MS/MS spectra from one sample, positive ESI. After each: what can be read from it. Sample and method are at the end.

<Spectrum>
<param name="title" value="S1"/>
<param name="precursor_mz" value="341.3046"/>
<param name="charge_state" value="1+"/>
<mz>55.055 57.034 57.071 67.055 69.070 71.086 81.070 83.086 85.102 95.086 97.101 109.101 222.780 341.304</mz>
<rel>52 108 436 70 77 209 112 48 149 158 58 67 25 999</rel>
<ion>"C4H7+" "C3H5O+" "C4H9+" "C5H7+" "C5H9+" "C5H11+" "C6H9+" "C6H11+" "C6H13+" "C7H11+" "C7H13+" "C8H13+" "" "C21H41O3+ precursor"</ion>
</Spectrum>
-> Composition C21H41O3+; not identified further. Class: Glycerolipids. It comes off at 177 s. Energy setting: 40.

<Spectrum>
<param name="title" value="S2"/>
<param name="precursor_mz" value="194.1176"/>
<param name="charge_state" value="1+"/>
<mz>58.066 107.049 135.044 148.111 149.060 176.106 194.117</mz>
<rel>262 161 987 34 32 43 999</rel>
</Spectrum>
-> No annotation. It comes off at 161 s. Energy setting: 40.

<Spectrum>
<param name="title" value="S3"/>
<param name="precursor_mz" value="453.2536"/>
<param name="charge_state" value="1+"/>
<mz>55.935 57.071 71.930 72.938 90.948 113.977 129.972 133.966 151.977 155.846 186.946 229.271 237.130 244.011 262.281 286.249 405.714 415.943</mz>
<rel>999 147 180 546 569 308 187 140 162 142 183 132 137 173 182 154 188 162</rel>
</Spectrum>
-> Unknown. It comes off at 178 s. Energy setting: 40.

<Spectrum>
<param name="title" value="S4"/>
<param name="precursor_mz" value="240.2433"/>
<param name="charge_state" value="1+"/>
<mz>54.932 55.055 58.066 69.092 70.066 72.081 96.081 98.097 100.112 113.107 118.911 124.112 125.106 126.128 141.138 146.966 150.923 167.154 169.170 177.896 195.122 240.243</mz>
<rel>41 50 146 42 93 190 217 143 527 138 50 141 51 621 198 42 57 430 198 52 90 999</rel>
<ion>"" "C4H7+ (C10H23N3 lost)" "C3H8N+ (C11H22N2 lost)" "" "C4H8N+ (C10H22N2 lost)" "C4H10N+ (C10H20N2 lost)" "C6H10N+ (C8H20N2 lost)" "C6H12N+ (C8H18N2 lost)" "C6H14N+ (C8H16N2 lost)" "C6H13N2+ (C8H17N lost)" "" "C8H14N+ (C6H16N2 lost)" "" "C8H16N+ (C6H14N2 lost)" "C8H17N2+ (C6H13N lost)" "" "" "C10H19N2+ (C4H11N lost)" "C10H21N2+ (C4H9N lost)" "" "" "C14H30N3+ precursor"</ion>
</Spectrum>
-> Composition C14H30N3+; not identified further. It comes off at 169 s. Energy setting: 40.

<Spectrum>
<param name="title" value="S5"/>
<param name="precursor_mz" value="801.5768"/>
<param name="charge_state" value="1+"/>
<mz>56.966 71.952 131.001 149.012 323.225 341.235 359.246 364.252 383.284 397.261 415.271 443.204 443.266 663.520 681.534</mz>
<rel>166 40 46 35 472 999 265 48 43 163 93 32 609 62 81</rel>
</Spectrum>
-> No confident match or formula. It comes off at 177 s. Energy setting: 40.

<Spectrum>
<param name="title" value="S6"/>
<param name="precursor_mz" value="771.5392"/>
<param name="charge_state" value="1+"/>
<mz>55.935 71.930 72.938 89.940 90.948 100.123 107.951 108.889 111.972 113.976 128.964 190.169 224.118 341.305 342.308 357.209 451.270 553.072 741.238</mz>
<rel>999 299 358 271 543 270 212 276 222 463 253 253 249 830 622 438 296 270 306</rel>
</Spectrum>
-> No annotation. It comes off at 178 s. Energy setting: 40.

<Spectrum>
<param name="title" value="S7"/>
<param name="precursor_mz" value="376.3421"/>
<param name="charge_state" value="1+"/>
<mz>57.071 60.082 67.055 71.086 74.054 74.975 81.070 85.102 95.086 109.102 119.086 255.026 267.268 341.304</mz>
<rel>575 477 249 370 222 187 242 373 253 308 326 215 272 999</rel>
<ion>"C4H9+" "" "C5H7+" "C5H11+" "" "" "C6H9+" "C6H13+" "C7H11+" "C8H13+" "C9H11+" "" "C18H35O+ (C3H11NO3 lost)" "C21H41O3+ (H2O + NH3 lost)"</ion>
</Spectrum>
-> Composition C21H46NO4+; not identified further. Class: Glycerolipids. It comes off at 178 s. Energy setting: 40.

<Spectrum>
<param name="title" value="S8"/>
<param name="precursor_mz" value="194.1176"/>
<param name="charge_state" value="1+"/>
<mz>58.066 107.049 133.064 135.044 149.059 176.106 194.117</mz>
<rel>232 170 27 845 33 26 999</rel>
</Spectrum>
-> Unassigned. It comes off at 178 s. Energy setting: 40.

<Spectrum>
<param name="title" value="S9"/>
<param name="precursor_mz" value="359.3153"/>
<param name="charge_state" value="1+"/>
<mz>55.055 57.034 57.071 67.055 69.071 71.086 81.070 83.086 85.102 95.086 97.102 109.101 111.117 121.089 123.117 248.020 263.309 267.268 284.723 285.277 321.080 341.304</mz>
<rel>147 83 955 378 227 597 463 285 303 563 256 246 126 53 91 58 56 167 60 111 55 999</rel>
<ion>"C4H7+" "C3H5O+" "C4H9+" "C5H7+" "C5H9+" "C5H11+" "C6H9+" "C6H11+" "C6H13+" "C7H11+" "C7H13+" "C8H13+" "C8H15+" "" "C9H15+" "" "" "C18H35O+ (C3H8O3 lost)" "" "" "" "C21H41O3+ (H2O lost)"</ion>
</Spectrum>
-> MG 18:0, C21H42O4, [M+H]+ (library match). (monoacylglycerol). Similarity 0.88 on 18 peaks. It comes off at 177 s. Energy setting: 40.

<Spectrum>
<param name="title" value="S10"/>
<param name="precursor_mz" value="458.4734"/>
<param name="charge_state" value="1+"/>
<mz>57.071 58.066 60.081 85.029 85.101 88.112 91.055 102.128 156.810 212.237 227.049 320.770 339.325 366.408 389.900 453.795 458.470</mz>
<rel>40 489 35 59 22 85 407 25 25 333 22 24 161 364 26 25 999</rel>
<ion>"C4H9+" "C3H8N+" "C3H10N+" "" "C6H13+" "C5H14N+" "C7H7+" "C6H16N+" "" "C14H30N+" "" "" "" "" "" "" "C32H60N+ precursor"</ion>
</Spectrum>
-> Likely formula C32H60N ([M]+, ion C32H60N+). Class: Benzene and substituted derivatives. It comes off at 162 s. Energy setting: 40.
Chance of each structure for C32H60N [M]+: benzyl-didodecyl-methylazanium, CCCCCCCCCCCC[N+](C)(CCCCCCCCCCCC)Cc1ccccc1, p=30% | benzyl-dimethyl-tricosylazanium, CCCCCCCCCCCCCCCCCCCCCCC[N+](C)(C)Cc1ccccc1, p=15% | not listed, p=55%

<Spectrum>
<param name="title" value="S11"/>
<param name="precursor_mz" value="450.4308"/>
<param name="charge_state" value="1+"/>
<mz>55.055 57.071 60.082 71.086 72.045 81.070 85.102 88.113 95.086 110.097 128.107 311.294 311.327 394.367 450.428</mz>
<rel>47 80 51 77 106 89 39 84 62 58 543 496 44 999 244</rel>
<ion>"C4H7+" "C4H9+" "C3H10N+" "C5H11+" "C3H6NO+" "C6H9+" "" "C5H14N+" "C7H11+" "C7H12N+" "C7H14NO+" "C20H39O2+ (C9H17N lost)" "" "C25H48NO2+ (C4H8 lost)" "C29H56NO2+ precursor"</ion>
</Spectrum>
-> Ion formula probably C29H56NO2+. This ion alone may not settle the call. It comes off at 172 s. Energy setting: 40.

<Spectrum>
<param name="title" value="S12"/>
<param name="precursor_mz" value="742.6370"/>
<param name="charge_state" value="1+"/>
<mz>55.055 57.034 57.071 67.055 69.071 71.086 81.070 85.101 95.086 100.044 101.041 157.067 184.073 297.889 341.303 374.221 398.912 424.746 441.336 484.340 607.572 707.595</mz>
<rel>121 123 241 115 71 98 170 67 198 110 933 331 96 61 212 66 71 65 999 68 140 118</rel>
<ion>"C4H7+" "C3H5O+" "C4H9+" "C5H7+" "C5H9+" "C5H11+" "C6H9+" "C6H13+" "C7H11+" "" "" "" "" "" "" "" "" "" "C29H45O3+" "" "" ""</ion>
</Spectrum>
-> Level 3: DG 18:0_26:6 | C47H80O5 | [M+NH4]+. It comes off at 178 s. Energy setting: 40.

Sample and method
Source: Mus musculus
MS platform: Thermo Q Exactive Plus Orbitrap
Method: positive ion mode, reversed phase C18
Material: heart
Treatment: transverse aortic constriction
Time: 2 weeks post-surgery
Genotype: Fgf21 floxed control (wild type)
Sample: surgery: TAC
Title: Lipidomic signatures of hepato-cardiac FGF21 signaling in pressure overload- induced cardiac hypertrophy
